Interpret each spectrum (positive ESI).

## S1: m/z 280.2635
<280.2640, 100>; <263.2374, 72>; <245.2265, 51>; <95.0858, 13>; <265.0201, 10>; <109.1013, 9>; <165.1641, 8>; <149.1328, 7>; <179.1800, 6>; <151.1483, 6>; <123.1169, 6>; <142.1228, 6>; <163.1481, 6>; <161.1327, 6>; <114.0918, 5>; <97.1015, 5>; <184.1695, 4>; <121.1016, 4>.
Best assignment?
The ion is C18H34NO+. Likely class: Fatty Acyls. (p = 1.00). Observed at 19.8 min.
Peaks:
m/z 95.0858 C7H11+
m/z 97.1015 C7H13+
m/z 109.1013 C8H13+
m/z 114.0918 C6H12NO+
m/z 121.1016 C9H13+
m/z 123.1169 C9H15+
m/z 142.1228 C8H16NO+
m/z 149.1328 C11H17+
m/z 151.1483 C11H19+
m/z 163.1481 C12H19+
m/z 165.1641 C12H21+
m/z 179.1800 C13H23+
m/z 184.1695 C11H22NO+
m/z 245.2265 C18H29+
m/z 263.2374 C18H31O+
m/z 280.2640 precursor

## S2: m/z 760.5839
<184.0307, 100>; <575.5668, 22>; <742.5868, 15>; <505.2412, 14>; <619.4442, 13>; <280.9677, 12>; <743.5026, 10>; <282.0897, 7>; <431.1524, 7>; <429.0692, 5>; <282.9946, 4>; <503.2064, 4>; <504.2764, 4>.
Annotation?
The ion is C42H83NO8P+. Likely class: Glycerophospholipids. (p = 0.97). Observed at 30.5 min.
Peaks:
m/z 282.0897 C13H17NO4P+

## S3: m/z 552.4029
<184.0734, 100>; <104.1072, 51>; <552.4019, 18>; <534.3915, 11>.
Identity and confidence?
[M+H]+ of LPC 20:0, C28H58NO7P (rule-based lipid annotation). Observed at 28.1 min.
Peaks:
m/z 104.1072 C5H14NO+
m/z 184.0734 C5H15NO4P+
m/z 534.3915 C28H57NO6P+
m/z 552.4019 precursor

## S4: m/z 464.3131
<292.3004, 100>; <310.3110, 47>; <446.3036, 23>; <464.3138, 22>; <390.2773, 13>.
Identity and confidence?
The ion is C23H47NO6P+. (p = 1.00). Observed at 21.0 min.
Peaks:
m/z 292.3004 C20H38N+
m/z 310.3110 C20H40NO+
m/z 390.2773 C20H41NO4P+
m/z 446.3036 C23H45NO5P+
m/z 464.3138 precursor

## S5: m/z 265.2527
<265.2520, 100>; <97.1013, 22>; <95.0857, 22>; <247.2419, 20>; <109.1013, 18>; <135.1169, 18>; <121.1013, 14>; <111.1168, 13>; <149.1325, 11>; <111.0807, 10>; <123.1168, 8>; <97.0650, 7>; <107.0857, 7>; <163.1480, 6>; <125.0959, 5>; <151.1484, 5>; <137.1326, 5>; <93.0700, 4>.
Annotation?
The ion is C18H33O+. Likely class: Fatty Acyls. (p = 1.00). Observed at 23.6 min.
Peaks:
m/z 93.0700 C7H9+
m/z 95.0857 C7H11+
m/z 97.0650 C6H9O+
m/z 97.1013 C7H13+
m/z 107.0857 C8H11+
m/z 109.1013 C8H13+
m/z 111.0807 C7H11O+
m/z 111.1168 C8H15+
m/z 121.1013 C9H13+
m/z 123.1168 C9H15+
m/z 125.0959 C8H13O+
m/z 135.1169 C10H15+
m/z 137.1326 C10H17+
m/z 149.1325 C11H17+
m/z 151.1484 C11H19+
m/z 163.1480 C12H19+
m/z 247.2419 C18H31+
m/z 265.2520 precursor

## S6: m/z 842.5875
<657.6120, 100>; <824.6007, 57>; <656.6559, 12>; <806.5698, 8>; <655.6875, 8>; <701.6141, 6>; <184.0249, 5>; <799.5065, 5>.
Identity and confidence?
No annotation. Observed at 27.7 min.

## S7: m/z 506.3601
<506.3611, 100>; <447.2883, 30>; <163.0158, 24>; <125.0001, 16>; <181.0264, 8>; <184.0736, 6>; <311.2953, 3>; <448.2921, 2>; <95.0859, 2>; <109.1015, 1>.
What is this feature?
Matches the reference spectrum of LPC O-18:2: C26H52NO6P, ion [M+H]+. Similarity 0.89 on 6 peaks. Observed at 22.8 min.
Peaks:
m/z 125.0001 C2H6O4P+
m/z 163.0158 C5H8O4P+
m/z 181.0264 C5H10O5P+
m/z 184.0736 C5H15NO4P+
m/z 447.2883 C23H44O6P+
m/z 506.3611 precursor

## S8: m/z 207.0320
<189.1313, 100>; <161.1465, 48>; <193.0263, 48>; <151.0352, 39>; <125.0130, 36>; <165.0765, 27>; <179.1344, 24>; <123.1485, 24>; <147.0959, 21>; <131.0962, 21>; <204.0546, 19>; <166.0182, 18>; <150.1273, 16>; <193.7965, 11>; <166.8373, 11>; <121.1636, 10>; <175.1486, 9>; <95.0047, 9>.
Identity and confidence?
No annotation. Observed at 19.9 min.

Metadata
Sample origin: Mus musculus
MS platform: LTQ Orbitrap Velos Pro
Preparation in this study: Lung homogenized in ammonium bicarbonate; MPLEx chloroform/methanol extraction, lipid (organic) phase analysed by LC-MS/MS on LTQ Orbitrap Velos Pro, positive mode.
Run details: time: 1 days; method: lipidomics LC-MS/MS positive mode, LTQ Orbitrap Velos Pro; material: lung
Project: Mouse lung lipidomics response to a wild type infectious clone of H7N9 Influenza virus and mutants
